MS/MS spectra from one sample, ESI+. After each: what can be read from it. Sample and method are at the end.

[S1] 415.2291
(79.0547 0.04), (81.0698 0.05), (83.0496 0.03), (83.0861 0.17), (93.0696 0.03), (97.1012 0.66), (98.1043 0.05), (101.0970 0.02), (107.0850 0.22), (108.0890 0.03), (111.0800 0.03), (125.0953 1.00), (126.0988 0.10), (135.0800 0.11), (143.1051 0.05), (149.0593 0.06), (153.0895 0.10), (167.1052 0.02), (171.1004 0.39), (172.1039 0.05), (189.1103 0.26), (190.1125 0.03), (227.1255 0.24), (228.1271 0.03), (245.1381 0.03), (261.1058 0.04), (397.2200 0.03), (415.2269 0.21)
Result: The ion is C21H35O8+. Observed at 4.9 min.
Peaks:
- 79.0547 C6H7+
- 81.0698 C6H9+
- 83.0861 C6H11+
- 97.1012 C7H13+
- 107.0850 C8H11+
- 125.0953 C8H13O+
- 135.0800 C9H11O+
- 149.0593 C9H9O2+
- 171.1004 C9H15O3+

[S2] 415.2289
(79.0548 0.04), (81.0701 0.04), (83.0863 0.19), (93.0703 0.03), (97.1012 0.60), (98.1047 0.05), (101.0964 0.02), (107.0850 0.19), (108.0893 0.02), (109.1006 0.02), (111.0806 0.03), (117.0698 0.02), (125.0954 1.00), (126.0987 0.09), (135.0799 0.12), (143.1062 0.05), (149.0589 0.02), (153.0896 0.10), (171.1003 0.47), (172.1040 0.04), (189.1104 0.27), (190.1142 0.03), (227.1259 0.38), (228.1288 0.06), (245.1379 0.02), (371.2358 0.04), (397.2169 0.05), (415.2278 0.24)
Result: The ion is C21H35O8+. Observed at 4.9 min.
Peaks:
- 81.0701 C6H9+
- 83.0863 C6H11+
- 97.1012 C7H13+
- 107.0850 C8H11+
- 125.0954 C8H13O+
- 135.0799 C9H11O+
- 143.1062 C8H15O2+
- 153.0896 C9H13O2+
- 171.1003 C9H15O3+
- 227.1259 C12H19O4+

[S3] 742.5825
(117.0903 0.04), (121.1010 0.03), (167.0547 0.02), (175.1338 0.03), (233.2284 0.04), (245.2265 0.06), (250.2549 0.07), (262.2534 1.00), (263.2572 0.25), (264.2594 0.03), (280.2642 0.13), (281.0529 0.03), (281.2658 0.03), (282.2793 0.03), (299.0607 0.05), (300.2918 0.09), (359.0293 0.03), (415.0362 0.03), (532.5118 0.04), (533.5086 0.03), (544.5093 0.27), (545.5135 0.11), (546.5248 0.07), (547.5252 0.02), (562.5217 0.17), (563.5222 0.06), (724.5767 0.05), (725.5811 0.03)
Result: Ion C42H80NO9+, likely [M+H]+ of C42H79NO9; structure open. Class: Sphingolipids. Observed at 9.9 min.
Peaks:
- 117.0903 C6H13O2+
- 233.2284 C17H29+
- 245.2265 C18H29+
- 250.2549 C17H32N+
- 262.2534 C18H32N+
- 280.2642 C18H34NO+
- 300.2918 C18H38NO2+
- 532.5118 C35H66NO2+
- 544.5093 C36H66NO2+
- 546.5248 C36H68NO2+
- 562.5217 C36H68NO3+
- 724.5767 C42H78NO8+ (loss of H2O)

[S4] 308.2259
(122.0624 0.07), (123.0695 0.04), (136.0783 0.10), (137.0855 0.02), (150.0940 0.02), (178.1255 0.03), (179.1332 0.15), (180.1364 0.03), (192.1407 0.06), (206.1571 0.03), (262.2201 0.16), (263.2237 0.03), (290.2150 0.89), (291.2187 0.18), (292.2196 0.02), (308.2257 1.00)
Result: Ion C18H30NO3+, likely [M+H]+ of C18H29NO3; structure open. Class: Pyridines and derivatives. Observed at 4.3 min.
Peaks:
- 192.1407 C12H18NO+
- 262.2201 C17H28NO+ (loss of CH2O2)
- 290.2150 C18H28NO2+ (loss of H2O)
- 308.2257 C18H30NO3+ precursor

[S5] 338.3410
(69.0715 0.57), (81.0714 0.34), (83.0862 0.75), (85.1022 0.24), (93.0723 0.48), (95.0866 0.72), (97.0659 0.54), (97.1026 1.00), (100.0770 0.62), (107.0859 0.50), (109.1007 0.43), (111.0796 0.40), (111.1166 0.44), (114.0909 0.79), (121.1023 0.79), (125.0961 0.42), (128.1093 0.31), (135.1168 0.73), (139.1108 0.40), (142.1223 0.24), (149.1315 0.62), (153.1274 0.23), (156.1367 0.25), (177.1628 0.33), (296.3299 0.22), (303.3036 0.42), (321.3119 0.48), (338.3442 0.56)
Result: Ion formula probably C22H44NO+. Observed at 10.2 min.
Peaks:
- 69.0715 C5H9+
- 81.0714 C6H9+
- 83.0862 C6H11+
- 85.1022 C6H13+
- 95.0866 C7H11+
- 97.0659 C6H9O+
- 97.1026 C7H13+
- 100.0770 C5H10NO+
- 107.0859 C8H11+
- 109.1007 C8H13+
- 111.0796 C7H11O+
- 111.1166 C8H15+
- 114.0909 C6H12NO+
- 121.1023 C9H13+
- 125.0961 C8H13O+
- 128.1093 C7H14NO+
- 135.1168 C10H15+
- 139.1108 C9H15O+
- 142.1223 C8H16NO+
- 149.1315 C11H17+
- 153.1274 C10H17O+
- 177.1628 C13H21+
- 296.3299 C20H42N+ (loss of C2H2O)
- 303.3036 C22H39+ (loss of H2O + NH3)
- 338.3442 C22H44NO+ precursor

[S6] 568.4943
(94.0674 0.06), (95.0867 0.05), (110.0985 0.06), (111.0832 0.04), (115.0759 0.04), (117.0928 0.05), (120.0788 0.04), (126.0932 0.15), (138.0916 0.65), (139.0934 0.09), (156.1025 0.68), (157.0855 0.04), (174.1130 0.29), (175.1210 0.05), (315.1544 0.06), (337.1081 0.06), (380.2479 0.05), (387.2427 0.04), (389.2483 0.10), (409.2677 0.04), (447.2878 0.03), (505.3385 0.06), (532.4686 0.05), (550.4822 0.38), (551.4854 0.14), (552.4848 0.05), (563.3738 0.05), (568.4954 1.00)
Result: Ion formula probably C34H66NO5+. Observed at 10.0 min.
Peaks:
- 95.0867 C7H11+
- 110.0985 C7H12N+
- 115.0759 C6H11O2+
- 117.0928 C6H13O2+
- 126.0932 C7H12NO+
- 138.0916 C8H12NO+
- 156.1025 C8H14NO2+
- 157.0855 C8H13O3+
- 174.1130 C8H16NO3+
- 532.4686 C34H62NO3+ (loss of 2 H2O)
- 550.4822 C34H64NO4+ (loss of H2O)
- 568.4954 C34H66NO5+ precursor

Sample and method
Acquired on: maXis
This injection: material: swab
Project: International Space Station Swab Testing - Maxis
Repository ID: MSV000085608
